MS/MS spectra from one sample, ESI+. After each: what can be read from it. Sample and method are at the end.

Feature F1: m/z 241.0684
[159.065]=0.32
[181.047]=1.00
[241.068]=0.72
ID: [M+Na]+ of C9H14O6: triacetin, CC(=O)OCC(COC(C)=O)OC(C)=O, or an isomer much like it. Likely class: Glycerolipids. RT = 0.0 min.
Fragment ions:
- 241.068 precursor
- 181.047 C7H10NaO4+
- 159.065 C7H11O4+
Structure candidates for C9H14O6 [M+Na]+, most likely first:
- triacetin, CC(=O)OCC(COC(C)=O)OC(C)=O (45%)
- not listed (55%)

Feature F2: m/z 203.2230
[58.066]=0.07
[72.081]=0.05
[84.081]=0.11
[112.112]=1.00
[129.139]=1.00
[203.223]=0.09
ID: Neutral formula C10H26N4 ([M+H]+); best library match Spermine, SMILES NCCCNCCCCNCCCN. Isomers are not excluded. Compound class: Organonitrogen compounds. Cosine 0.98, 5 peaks. RT = 0.2 min.
Fragment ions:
- 203.223 precursor
- 129.139 C7H17N2+
- 84.081 C5H10N+
- 72.081 C4H10N+
- 58.066 C3H8N+

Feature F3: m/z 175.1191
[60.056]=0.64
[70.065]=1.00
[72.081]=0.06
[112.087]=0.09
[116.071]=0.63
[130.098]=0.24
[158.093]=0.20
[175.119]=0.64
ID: Putatively Arginine (C6H14N4O2, [M+H]+): C(N)(CCCNC(=N)N)C(=O)O Isomers are not excluded. (Organic acids and derivatives / Carboxylic acids and derivatives). RT = 0.2 min.
Fragment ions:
- 175.119 precursor
- 158.093 C6H12N3O2+
- 130.098 C5H12N3O+
- 116.071 C5H10NO2+
- 112.087 C5H10N3+
- 72.081 C4H10N+
- 70.065 C4H8N+

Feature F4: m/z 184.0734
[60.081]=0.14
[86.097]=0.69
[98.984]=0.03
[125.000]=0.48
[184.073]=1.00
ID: Ion formula C5H15NO4P+; adduct and structure open. RT = 0.2 min.
Fragment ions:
- 184.073 precursor
- 125.000 C2H6O4P+
- 98.984 H4O4P+
- 86.097 C5H12N+
- 60.081 C3H10N+
Structure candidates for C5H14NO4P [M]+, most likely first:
- Phosphocholine, C[N+](C)(C)CCOP(=O)([O-])O (48%)
- not listed (52%)

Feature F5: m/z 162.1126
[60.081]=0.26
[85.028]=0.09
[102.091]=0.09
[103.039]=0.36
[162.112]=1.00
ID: Ion formula C7H16NO3+; adduct and structure open. RT = 0.2 min.
Fragment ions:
- 162.112 precursor
- 103.039 C4H7O3+
- 102.091 C5H12NO+
- 85.028 C4H5O2+
- 60.081 C3H10N+

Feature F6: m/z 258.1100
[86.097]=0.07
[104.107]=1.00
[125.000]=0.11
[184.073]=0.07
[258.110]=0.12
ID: C8H21NO6P, seen as [M]+. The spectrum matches Glycero-3-phosphocholine, C[N+](C)(C)CCOP(=O)(O)OCC(O)CO (MSI level 2). A positional isomer or stereoisomer could give the same spectrum. Class: Glycerophospholipids. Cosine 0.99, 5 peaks. RT = 0.3 min.
Fragment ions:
- 258.110 precursor
- 184.073 C5H15NO4P+
- 125.000 C2H6O4P+
- 104.107 C5H14NO+
- 86.097 C5H12N+

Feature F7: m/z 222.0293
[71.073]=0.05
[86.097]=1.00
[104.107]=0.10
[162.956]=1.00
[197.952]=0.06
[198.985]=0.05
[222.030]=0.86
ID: Phosphocholine, C[N+](C)(C)CCOP(=O)([O-])O; C5H14NO4P, [M+K]+. No standard was run. RT = 0.3 min.
Fragment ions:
- 222.030 precursor
- 162.956 C2H5KO4P+
- 104.107 C5H14NO+ choline
- 86.097 C5H12N+
Structure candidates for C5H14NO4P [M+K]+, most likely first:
- Phosphocholine, C[N+](C)(C)CCOP(=O)([O-])O (92%)
- not listed (8%)

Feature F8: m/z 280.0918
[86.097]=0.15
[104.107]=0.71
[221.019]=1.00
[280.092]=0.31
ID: Glycero-3-phosphocholine, C[N+](C)(C)CCOP(=O)([O-])OCC(O)CO; C8H20NO6P, [M+Na]+. No standard was run. Likely class: Glycerophospholipids. RT = 0.3 min.
Fragment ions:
- 280.092 precursor
- 221.019 C5H11NaO6P+
- 104.107 C5H14NO+ choline
- 86.097 C5H12N+
Structure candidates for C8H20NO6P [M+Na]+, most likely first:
- Glycero-3-phosphocholine, C[N+](C)(C)CCOP(=O)([O-])OCC(O)CO (98%)
- not listed (2%)

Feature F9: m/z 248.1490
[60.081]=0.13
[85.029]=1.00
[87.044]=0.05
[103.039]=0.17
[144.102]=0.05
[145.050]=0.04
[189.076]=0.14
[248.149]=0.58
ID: C11H21NO5, seen as [M+H]+: CAR 4:0;O. Belongs to acylcarnitine. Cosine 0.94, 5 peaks. RT = 0.3 min.
Fragment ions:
- 248.149 precursor
- 189.076 C8H13O5+
- 144.102 C7H14NO2+
- 103.039 C4H7O3+
- 85.029 C4H5O2+
- 60.081 C3H10N+

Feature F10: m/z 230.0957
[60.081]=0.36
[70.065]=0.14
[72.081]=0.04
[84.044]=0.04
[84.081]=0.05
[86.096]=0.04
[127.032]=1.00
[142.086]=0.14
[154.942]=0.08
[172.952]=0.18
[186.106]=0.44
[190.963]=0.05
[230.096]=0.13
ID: Ion formula C9H16N3O2S+; adduct and structure open. Likely class: Carboxylic acids and derivatives. RT = 0.3 min.
Fragment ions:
- 230.096 precursor
- 186.106 C8H16N3S+
- 142.086 C7H12NO2+
- 127.032 C5H7N2S+
- 86.096 C5H12N+
- 84.081 C5H10N+
- 84.044 C4H6NO+
- 72.081 C4H10N+
- 70.065 C4H8N+
- 60.081 C3H10N+

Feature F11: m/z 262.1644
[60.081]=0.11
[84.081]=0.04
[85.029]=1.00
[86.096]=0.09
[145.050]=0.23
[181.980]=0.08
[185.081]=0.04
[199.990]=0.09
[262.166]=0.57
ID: CAR 5:0;O, C12H23NO5, [M+H]+; acylcarnitine by its class-specific fragments. RT = 0.4 min.
Fragment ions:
- 262.166 precursor
- 185.081 C9H13O4+
- 145.050 C6H9O4+
- 86.096 C5H12N+
- 85.029 C4H5O2+
- 84.081 C5H10N+
- 60.081 C3H10N+

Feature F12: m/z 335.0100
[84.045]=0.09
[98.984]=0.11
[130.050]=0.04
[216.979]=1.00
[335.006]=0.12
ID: Unknown. RT = 0.4 min

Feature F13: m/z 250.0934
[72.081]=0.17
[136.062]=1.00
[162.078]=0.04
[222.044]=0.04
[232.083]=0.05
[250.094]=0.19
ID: Ion formula C10H12N5O3+; adduct and structure open. RT = 0.5 min.
Fragment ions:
- 250.094 precursor
- 232.083 C10H10N5O2+
- 162.078 C7H8N5+
- 136.062 C5H6N5+
Structure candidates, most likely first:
- Adenosine, Nc1ncnc2c1ncn2C1OC(CO)C(O)C1O as [M+H-H2O]+ (30%)
- Nc1ncnc2c1ncn2C1OC(CO)=CC1O as [M+H]+ (7%)
- 5-(6-aminopurin-9-yl)-3-hydroxyoxolane-2-carbaldehyde, Nc1ncnc2c1ncn2C1CC(O)C(C=O)O1 as [M+H]+ (5%)
- not listed (58%)

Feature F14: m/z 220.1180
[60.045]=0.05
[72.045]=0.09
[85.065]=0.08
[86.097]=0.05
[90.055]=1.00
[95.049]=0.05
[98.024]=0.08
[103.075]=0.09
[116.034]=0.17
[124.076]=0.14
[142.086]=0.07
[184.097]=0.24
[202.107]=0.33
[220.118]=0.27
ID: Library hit: pantothenic acid; C9H17NO5; [M+H]+; C(O)(C(=O)NCCC(=O)O)C(C)(C)CO. Stereochemistry is not determined. (Organic oxygen compounds / Organooxygen compounds). RT = 0.5 min.
Fragment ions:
- 220.118 precursor
- 202.107 C9H16NO4+
- 184.097 C9H14NO3+
- 142.086 C7H12NO2+
- 124.076 C7H10NO+
- 116.034 C4H6NO3+
- 103.075 C5H11O2+
- 98.024 C4H4NO2+
- 95.049 C6H7O+
- 90.055 C3H8NO2+
- 86.097 C5H12N+
- 85.065 C5H9O+
- 72.045 C3H6NO+

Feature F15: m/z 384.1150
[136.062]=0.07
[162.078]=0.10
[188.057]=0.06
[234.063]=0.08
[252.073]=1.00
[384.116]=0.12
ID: C14H17N5O8, seen as [M+H]+. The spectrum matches S-N6-succinyladenosine, O=C(O)CC(Nc1ncnc2c1ncn2C1OC(CO)C(O)C1O)C(=O)O (MSI level 2). Class: Nucleosides, nucleotides, and analogues > Purine nucleosides. RT = 0.5 min.
Fragment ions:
- 384.116 precursor
- 252.073 C9H10N5O4+
- 234.063 C9H8N5O3+
- 188.057 C8H6N5O+
- 162.078 C7H8N5+
- 136.062 C5H6N5+ protonated adenine

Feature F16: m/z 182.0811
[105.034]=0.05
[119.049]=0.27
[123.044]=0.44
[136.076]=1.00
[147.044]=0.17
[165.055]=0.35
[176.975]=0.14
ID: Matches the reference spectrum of Tyrosine. Formula C9H11NO3, ion [M+H]+, structure NC(Cc1ccc(O)cc1)C(=O)O. (Organic acids and derivatives / Carboxylic acids and derivatives). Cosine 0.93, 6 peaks. RT = 0.5 min.
Fragment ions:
- 165.055 C9H9O3+
- 147.044 C9H7O2+
- 136.076 C8H10NO+
- 123.044 C7H7O2+
- 119.049 C8H7O+

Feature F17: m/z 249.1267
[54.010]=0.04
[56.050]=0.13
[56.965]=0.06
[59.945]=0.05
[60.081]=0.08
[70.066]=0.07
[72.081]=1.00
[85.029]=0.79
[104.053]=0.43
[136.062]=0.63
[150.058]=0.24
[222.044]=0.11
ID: Ion formula C10H21N2O3S+; adduct and structure open. Likely class: Carboxylic acids and derivatives. RT = 0.5 min.
Fragment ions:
- 150.058 C5H12NO2S+
- 104.053 C4H10NS+
- 85.029 C4H5O2+
- 72.081 C4H10N+
- 70.066 C4H8N+
- 60.081 C3H10N+
- 56.050 C3H6N+

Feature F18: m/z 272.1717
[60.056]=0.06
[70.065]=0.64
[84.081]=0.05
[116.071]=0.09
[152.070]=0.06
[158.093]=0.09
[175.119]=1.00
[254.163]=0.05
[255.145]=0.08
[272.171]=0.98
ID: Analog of isoleucylarginine (CCC(C)C(N)C(=O)NC(CCCN=C(N)N)C(=O)O); mass difference -16.0313, -CH4. So [M+H]+ of C11H21N5O3. The scaffold is a hypothesis. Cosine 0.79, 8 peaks. RT = 0.5 min.
Fragment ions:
- 272.171 precursor
- 255.145 C11H19N4O3+
- 175.119 C6H15N4O2+
- 158.093 C6H12N3O2+
- 116.071 C5H10NO2+
- 84.081 C5H10N+
- 70.065 C4H8N+

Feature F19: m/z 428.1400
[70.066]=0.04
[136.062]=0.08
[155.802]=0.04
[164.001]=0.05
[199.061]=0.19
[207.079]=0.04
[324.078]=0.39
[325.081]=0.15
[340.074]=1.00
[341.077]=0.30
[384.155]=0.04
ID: Unknown. RT = 0.5 min

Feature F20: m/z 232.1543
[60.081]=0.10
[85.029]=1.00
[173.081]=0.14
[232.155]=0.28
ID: CAR 4:0, C11H22NO4, [M]+ (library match). Compound class: acylcarnitine. RT = 0.5 min.
Fragment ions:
- 232.155 precursor
- 173.081 C8H13O4+
- 85.029 C4H5O2+
- 60.081 C3H10N+

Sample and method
Source: Mus musculus
Mass spectrometer: Q Exactive
Preparation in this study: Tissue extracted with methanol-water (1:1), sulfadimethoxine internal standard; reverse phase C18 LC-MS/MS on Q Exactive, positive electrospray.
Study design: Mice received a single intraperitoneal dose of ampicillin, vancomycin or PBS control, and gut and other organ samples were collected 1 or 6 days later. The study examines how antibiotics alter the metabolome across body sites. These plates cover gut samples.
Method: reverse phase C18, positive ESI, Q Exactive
Material: colon
Extract: methanol-water (1:1)
Data set: ABX 3D Mouse Plates 1-16
Keywords: 3DMouse
